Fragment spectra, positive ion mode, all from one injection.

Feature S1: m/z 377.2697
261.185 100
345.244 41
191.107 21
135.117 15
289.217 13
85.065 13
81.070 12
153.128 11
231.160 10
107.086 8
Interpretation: Ion formula C23H37O4+; adduct and structure open. Confidence 0.99. RT 689 s.
Fragment ions: 81.070 C6H9+; 85.065 C5H9O+; 107.086 C8H11+; 135.117 C10H15+; 153.128 C10H17O+; 191.107 C12H15O2+ (loss of C11H22O2); 231.160 C12H23O4+ (loss of C11H14); 261.185 C17H25O2+ (loss of C6H12O2); 289.217 C19H29O2+ (loss of C4H8O2); 345.244 C22H33O3+ (loss of CH4O)

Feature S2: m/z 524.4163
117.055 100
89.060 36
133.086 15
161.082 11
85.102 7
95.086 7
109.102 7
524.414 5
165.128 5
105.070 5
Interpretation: C27H58NO8+; most likely C27H54O8 as [M+NH4]+. No structure assigned. Likely class: Carboxylic acids and derivatives. Confidence 0.94. RT 691 s.
Fragment ions: 85.102 C6H13+; 95.086 C7H11+; 105.070 C8H9+; 109.102 C8H13+; 117.055 C5H9O3+; 161.082 C7H13O4+; 165.128 C11H17O+; 524.414 C27H58NO8+ (precursor)
Candidates for C27H54O8 [M+NH4]+, with the chance of each: CCCCCCCCCCCCCCOCCOCCOCCOCCOCCOCC(=O)OC (in silico) (0.21); not listed (0.79)

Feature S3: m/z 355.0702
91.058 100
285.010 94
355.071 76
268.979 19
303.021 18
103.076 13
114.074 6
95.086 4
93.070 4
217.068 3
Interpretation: No confident match or formula. RT 692 s.

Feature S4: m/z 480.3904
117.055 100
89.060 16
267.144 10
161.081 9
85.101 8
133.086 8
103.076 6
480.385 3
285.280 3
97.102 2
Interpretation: C25H54NO7+; most likely C25H50O7 as [M+NH4]+. No structure assigned. Likely class: Carboxylic acids and derivatives. Confidence 0.99. RT 692 s.
Fragment ions: 85.101 C6H13+; 103.076 C5H11O2+; 117.055 C5H9O3+; 161.081 C7H13O4+; 267.144 C11H23O7+; 480.385 C25H54NO7+ (precursor)
Candidates for C25H50O7 [M+NH4]+, with the chance of each: CCCCCCCCCCCCCCOCCOCCOCCOCCOCC(=O)OC (in silico) (0.22); not listed (0.78)

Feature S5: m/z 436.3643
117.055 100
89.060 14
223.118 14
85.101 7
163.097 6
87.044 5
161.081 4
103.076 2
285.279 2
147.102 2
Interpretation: C23H50NO6+; most likely C23H46O6 as [M+NH4]+. No structure assigned. Confidence 0.99. RT 693 s.
Fragment ions: 85.101 C6H13+; 87.044 C4H7O2+; 117.055 C5H9O3+; 163.097 C7H15O4+; 223.118 C9H19O6+
Candidates for C23H46O6 [M+NH4]+, with the chance of each: CCCCCCCCCCCCCCOCCOCCOCCOCC(=O)OC (in silico) (0.20); not listed (0.80)

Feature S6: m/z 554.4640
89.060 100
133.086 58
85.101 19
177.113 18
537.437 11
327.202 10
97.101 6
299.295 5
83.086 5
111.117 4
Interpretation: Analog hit: Polidocanol | CCCCCCCCCCCCOCCOCCOCCOCCOCCOCCOCCOCCOCCO | [M+NH4]+ | delta -46.0055 | -CH2O2. Likely C29H60O8, observed as [M+NH4]+. The link is tentative. RT 694 s.
Fragment ions: 83.086 C6H11+; 85.101 C6H13+; 97.101 C7H13+; 111.117 C8H15+; 327.202 C14H31O8+; 537.437 C29H61O8+ (loss of NH3)

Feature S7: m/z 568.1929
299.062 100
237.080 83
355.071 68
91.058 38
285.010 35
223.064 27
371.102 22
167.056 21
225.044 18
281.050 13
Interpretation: Not annotated. RT 708 s.

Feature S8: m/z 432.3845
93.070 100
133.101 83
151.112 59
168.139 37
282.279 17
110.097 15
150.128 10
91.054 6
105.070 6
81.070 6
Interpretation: C28H50NO2+; most likely C28H49NO2 as [M+H]+. No structure assigned. Confidence 0.77. RT 709 s.
Fragment ions: 81.070 C6H9+; 91.054 C7H7+; 93.070 C7H9+; 105.070 C8H9+; 110.097 C7H12N+; 133.101 C10H13+; 150.128 C10H16N+; 151.112 C10H15O+; 168.139 C10H18NO+; 282.279 C18H36NO+ (loss of C10H14O)

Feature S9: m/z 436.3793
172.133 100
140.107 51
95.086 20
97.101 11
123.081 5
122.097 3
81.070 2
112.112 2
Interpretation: C27H50NO3+; most likely C27H49NO3 as [M+H]+. No structure assigned. Confidence 0.97. RT 709 s.
Fragment ions: 95.086 C7H11+; 97.101 C7H13+; 123.081 C8H11O+; 140.107 C8H14NO+; 172.133 C9H18NO2+

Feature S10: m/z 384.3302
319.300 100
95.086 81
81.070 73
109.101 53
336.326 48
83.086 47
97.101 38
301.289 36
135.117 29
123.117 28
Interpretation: C23H46NOS+; most likely C23H45NOS as [M+H]+. No structure assigned. Confidence 0.85. RT 714 s.
Fragment ions: 81.070 C6H9+; 83.086 C6H11+; 95.086 C7H11+; 97.101 C7H13+; 109.101 C8H13+; 123.117 C9H15+; 135.117 C10H15+; 301.289 C22H37+ (loss of CH9NOS); 319.300 C22H39O+ (loss of CH7NS); 336.326 C22H42NO+ (loss of CH4S)

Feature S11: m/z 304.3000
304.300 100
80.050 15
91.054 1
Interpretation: Cetylpyridinium, CCCCCCCCCCCCCCCC[n+]1ccccc1 or a close isomer (C21H38N, [M]+). Likely class: Pyridines and derivatives. Confidence 0.97. RT 716 s.
Fragment ions: 80.050 C5H6N+; 91.054 C7H7+; 304.300 C21H38N+ (precursor)
Candidates for C21H38N [M]+, with the chance of each: Cetylpyridinium, CCCCCCCCCCCCCCCC[n+]1ccccc1 (0.97); not listed (0.03)

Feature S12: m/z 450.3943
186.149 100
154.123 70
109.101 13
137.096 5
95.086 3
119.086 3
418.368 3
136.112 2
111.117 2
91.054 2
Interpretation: Ion formula C28H52NO3+; adduct and structure open. Likely class: Fatty Acyls. Confidence 1.00. RT 720 s.
Fragment ions: 109.101 C8H13+; 137.096 C9H13O+; 154.123 C9H16NO+; 186.149 C10H20NO2+

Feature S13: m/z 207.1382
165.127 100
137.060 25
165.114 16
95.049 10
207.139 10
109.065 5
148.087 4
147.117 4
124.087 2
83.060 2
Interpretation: Ion formula C13H19O2+; adduct and structure open. Confidence 1.00. RT 725 s.
Fragment ions: 95.049 C6H7O+ (loss of C7H12O); 109.065 C7H9O+ (loss of C6H10O); 137.060 C8H9O2+ (loss of C5H10); 165.127 C11H17O+ (loss of C2H2O); 207.139 C13H19O2+ (precursor)
Candidates for C13H18O2 [M+H]+, with the chance of each: 4-Oxo-b-ionone, CC(=O)C=CC1=C(C)C(=O)CCC1(C)C (0.11); 3,5,5-trimethyl-4-[(E)-3-oxobut-1-enyl]cyclohex-2-en-1-one, CC(=O)C=CC1C(C)=CC(=O)CC1(C)C (0.06); not listed (0.83)

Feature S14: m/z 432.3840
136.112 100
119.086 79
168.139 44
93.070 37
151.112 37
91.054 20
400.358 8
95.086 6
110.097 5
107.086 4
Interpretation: C28H50NO2+; most likely C28H49NO2 as [M+H]+. No structure assigned. Confidence 0.73. RT 729 s.
Fragment ions: 91.054 C7H7+; 93.070 C7H9+; 95.086 C7H11+; 107.086 C8H11+; 110.097 C7H12N+; 119.086 C9H11+; 136.112 C9H14N+; 151.112 C10H15O+; 168.139 C10H18NO+; 400.358 C27H46NO+ (loss of CH4O)

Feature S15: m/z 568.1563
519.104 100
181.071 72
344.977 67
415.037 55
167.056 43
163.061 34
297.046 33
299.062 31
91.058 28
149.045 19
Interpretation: Unknown. RT 749 s.

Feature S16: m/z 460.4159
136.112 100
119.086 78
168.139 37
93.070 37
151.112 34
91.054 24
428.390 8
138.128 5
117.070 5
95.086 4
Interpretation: Ion formula C30H54NO2+; adduct and structure open. Confidence 0.97. RT 779 s.
Fragment ions: 91.054 C7H7+; 93.070 C7H9+; 95.086 C7H11+; 117.070 C9H9+; 119.086 C9H11+; 136.112 C9H14N+; 138.128 C9H16N+; 151.112 C10H15O+; 168.139 C10H18NO+; 428.390 C29H50NO+ (loss of CH4O)

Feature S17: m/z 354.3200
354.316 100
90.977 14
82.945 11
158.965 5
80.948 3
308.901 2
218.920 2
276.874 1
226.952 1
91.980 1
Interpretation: No confident match or formula. RT 784 s.

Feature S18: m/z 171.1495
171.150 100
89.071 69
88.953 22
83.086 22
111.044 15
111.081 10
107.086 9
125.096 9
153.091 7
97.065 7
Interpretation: C9H19N2O+; most likely C9H18N2O as [M+H]+. No structure assigned. Confidence 0.95. RT 829 s.
Fragment ions: 83.086 C6H11+ (loss of C3H8N2O); 89.071 C3H9N2O+ (loss of C6H10); 97.065 C6H9O+ (loss of C3H10N2); 107.086 C8H11+ (loss of CH8N2O); 111.081 C7H11O+ (loss of C2H8N2); 125.096 C8H13O+ (loss of CH6N2); 171.150 C9H19N2O+ (precursor)

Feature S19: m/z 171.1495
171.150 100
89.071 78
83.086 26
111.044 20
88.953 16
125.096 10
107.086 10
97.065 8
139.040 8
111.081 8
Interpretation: C9H19N2O+; most likely C9H18N2O as [M+H]+. No structure assigned. Confidence 0.95. RT 855 s.
Fragment ions: 83.086 C6H11+ (loss of C3H8N2O); 89.071 C3H9N2O+ (loss of C6H10); 97.065 C6H9O+ (loss of C3H10N2); 107.086 C8H11+ (loss of CH8N2O); 111.081 C7H11O+ (loss of C2H8N2); 125.096 C8H13O+ (loss of CH6N2); 171.150 C9H19N2O+ (precursor)

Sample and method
Source given for the study: environmental samples
Instrument: Q Exactive
Material: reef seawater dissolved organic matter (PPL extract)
Extract: solid-phase extraction (PPL)
Setting: coral reef, Moorea
Project: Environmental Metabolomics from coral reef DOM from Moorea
